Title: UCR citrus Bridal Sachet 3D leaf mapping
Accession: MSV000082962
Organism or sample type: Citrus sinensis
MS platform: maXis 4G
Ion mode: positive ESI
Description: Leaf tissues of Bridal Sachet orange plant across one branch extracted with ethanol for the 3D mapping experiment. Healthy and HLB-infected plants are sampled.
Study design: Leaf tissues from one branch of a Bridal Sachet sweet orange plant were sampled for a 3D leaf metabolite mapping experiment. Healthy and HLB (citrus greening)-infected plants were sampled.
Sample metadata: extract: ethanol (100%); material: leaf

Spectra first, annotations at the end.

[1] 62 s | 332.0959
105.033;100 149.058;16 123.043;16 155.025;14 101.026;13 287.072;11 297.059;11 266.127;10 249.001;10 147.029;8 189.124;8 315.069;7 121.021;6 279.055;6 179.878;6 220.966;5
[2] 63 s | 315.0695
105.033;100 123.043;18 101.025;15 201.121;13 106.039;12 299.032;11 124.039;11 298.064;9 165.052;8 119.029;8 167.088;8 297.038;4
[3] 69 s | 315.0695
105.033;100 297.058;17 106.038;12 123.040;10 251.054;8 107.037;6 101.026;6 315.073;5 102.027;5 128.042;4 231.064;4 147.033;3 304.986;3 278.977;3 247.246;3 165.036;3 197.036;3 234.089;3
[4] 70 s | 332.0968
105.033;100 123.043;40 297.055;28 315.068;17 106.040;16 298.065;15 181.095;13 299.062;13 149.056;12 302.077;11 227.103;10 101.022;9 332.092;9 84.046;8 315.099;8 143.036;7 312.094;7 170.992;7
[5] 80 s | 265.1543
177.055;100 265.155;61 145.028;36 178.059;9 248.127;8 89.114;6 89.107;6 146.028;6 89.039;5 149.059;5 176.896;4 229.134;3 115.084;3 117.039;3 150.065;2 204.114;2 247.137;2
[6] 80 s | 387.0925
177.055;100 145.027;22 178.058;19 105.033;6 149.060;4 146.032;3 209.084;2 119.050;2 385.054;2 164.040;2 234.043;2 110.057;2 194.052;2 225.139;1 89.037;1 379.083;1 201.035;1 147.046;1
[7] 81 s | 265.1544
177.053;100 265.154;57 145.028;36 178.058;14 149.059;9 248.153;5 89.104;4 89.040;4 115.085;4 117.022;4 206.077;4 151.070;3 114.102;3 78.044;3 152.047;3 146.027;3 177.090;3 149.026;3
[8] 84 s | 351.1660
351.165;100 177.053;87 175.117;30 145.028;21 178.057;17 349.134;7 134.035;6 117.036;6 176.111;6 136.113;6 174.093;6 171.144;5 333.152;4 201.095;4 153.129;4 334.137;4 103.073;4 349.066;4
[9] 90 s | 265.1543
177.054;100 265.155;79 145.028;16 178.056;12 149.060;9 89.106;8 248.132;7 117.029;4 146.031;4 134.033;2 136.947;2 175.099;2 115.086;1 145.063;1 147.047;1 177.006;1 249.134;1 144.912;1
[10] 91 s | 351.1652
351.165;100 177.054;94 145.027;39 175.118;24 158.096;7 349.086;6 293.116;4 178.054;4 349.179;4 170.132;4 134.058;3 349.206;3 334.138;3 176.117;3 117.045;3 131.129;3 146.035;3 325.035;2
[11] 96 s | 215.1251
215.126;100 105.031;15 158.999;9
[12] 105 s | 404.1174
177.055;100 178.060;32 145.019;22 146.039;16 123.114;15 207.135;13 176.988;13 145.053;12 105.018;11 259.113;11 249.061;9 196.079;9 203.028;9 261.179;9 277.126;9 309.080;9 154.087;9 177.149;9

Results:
1 (332.0959): C13H18NO9+; most likely C13H14O9 as [M+NH4]+. No structure assigned.
Annotated peaks: 105.033 C7H5O+; 123.043 C7H7O2+; 147.029 C5H7O5+ loss of C8H11NO4; 149.058 C9H9O2+ loss of C4H9NO7; 297.059 C13H13O8+ loss of H2O + NH3; 315.069 C13H15O9+ loss of NH3
Candidates for C13H14O9 [M+NH4]+, with the chance of each: 2-benzoyloxy-3,4,5-trihydroxyhexanedioic acid, O=C(OC(C(=O)O)C(O)C(O)C(O)C(=O)O)c1ccccc1 (50%); O=C(OC(C(O)C(=O)O)C(O)C(O)C(=O)O)c1ccccc1 (in silico) (4%); other (46%)
2 (315.0695): Composition C13H15O9+; not identified further. This ion alone may not settle the call.
Annotated peaks: 105.033 C7H5O+; 123.043 C7H7O2+ loss of C6H8O7
3 (315.0695): Composition C13H15O9+; not identified further. This ion alone may not settle the call.
Annotated peaks: 105.033 C7H5O+; 251.054 C12H11O6+ loss of CH2O2 + H2O; 297.058 C13H13O8+ loss of H2O; 315.073 precursor
4 (332.0968): C13H18NO9+; most likely C13H14O9 as [M+NH4]+. No structure assigned.
Annotated peaks: 101.022 C4H5O3+; 105.033 C7H5O+; 123.043 C7H7O2+; 315.068 C13H15O9+ loss of NH3
Candidates for C13H14O9 [M+NH4]+, with the chance of each: 2-benzoyloxy-3,4,5-trihydroxyhexanedioic acid, O=C(OC(C(=O)O)C(O)C(O)C(O)C(=O)O)c1ccccc1 (50%); O=C(OC(C(O)C(=O)O)C(O)C(O)C(=O)O)c1ccccc1 (in silico) (4%); other (46%)
5 (265.1543): Putatively Feruloylputrescine (C14H20N2O3, [M+H]+): COc1cc(C=CC(=O)NCCCCN)ccc1O.
Annotated peaks: 89.039 C7H5+ loss of C7H16N2O3; 89.107 C4H13N2+ (*NCCCCN); 145.028 C9H5O2+ loss of C5H16N2O; 149.059 C9H9O2+ (*C=Cc1ccc(O)c(OC)c1); 177.055 C10H9O3+ feruloyl acylium; 248.127 C14H18NO3+ loss of NH3; 265.155 precursor
6 (387.0925): C16H19O11+; most likely C16H18O11 as [M+H]+. No structure assigned.
Annotated peaks: 105.033 C7H5O+; 145.027 C9H5O2+; 177.055 C10H9O3+
Candidates for C16H18O11 [M+H]+, with the chance of each: O-Feruloylgalactaric acid, COc1cc(C=CC(=O)OC(C(=O)O)C(O)C(O)C(O)C(=O)O)ccc1O (30%); other (70%)
7 (265.1544): [M+H]+ of C14H20N2O3. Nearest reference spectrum Feruloylputrescine, Oc1ccc(C=CC(=O)NCCCCN)cc1OC; the fit is partial, so an isomer is as likely.
Annotated peaks: 89.040 C7H5+ loss of C7H16N2O3; 115.085 C5H11N2O+ loss of C9H10O2; 145.028 C9H5O2+ loss of C5H16N2O; 149.059 C9H9O2+ loss of C5H12N2O; 177.053 C10H9O3+ loss of C4H12N2; 265.154 precursor
8 (351.1660): C16H23N4O5+; most likely C16H22N4O5 as [M+H]+. No structure assigned.
Annotated peaks: 134.035 C6H4N3O+; 145.028 C9H5O2+; 175.117 C6H15N4O2+ loss of C10H8O3; 177.053 C10H9O3+ loss of C6H14N4O2; 333.152 C16H21N4O4+ loss of H2O; 334.137 C16H20N3O5+ loss of NH3; 351.165 precursor
Candidates for C16H22N4O5 [M+H]+, with the chance of each: COc1cc(C=CC(=O)NC(CCCNC(=N)N)C(=O)O)ccc1O (in silico) (20%); COc1ccc(C=CC(=O)NC(CCCN=C(N)N)C(=O)O)cc1O (6%); other (74%)
9 (265.1543): [M+H]+, C14H20N2O3, c1(C=CC(=O)NCCCCN)ccc(O)c(OC)c1, Feruloylputrescine [level 2].
Annotated peaks: 89.106 C4H13N2+ (*NCCCCN); 115.086 C5H11N2O+ (*C(=O)NCCCCN); 117.029 C3H5N2O3+ loss of C11H16; 145.028 C9H5O2+ loss of C5H16N2O; 149.060 C9H9O2+ (*C=Cc1ccc(O)c(OC)c1); 177.054 C10H9O3+ feruloyl acylium; 265.155 precursor
10 (351.1652): C16H23N4O5+; most likely C16H22N4O5 as [M+H]+. No structure assigned.
Annotated peaks: 145.027 C9H5O2+; 158.096 C11H12N+ loss of C5H11N3O5; 175.118 C6H15N4O2+ loss of C10H8O3; 177.054 C10H9O3+ loss of C6H14N4O2; 351.165 precursor
Candidates for C16H22N4O5 [M+H]+, with the chance of each: COc1cc(C=CC(=O)NC(CCCNC(=N)N)C(=O)O)ccc1O (in silico) (20%); COc1ccc(C=CC(=O)NC(CCCN=C(N)N)C(=O)O)cc1O (6%); other (74%)
11 (215.1251): C9H20NaO4+; most likely C9H20O4 as [M+Na]+. No structure assigned. This ion alone may not settle the call.
12 (404.1174): Composition C16H22NO11+; not identified further. This ion alone may not settle the call.
Annotated peaks: 105.018 C3H5O4+; 154.087 C8H12NO2+; 176.988 CH5O10+; 177.055 C10H9O3+; 207.135 C13H19O2+ loss of C3H3NO9; 249.061 C9H13O8+ loss of C7H9NO3; 309.080 C11H17O10+ loss of C5H5NO
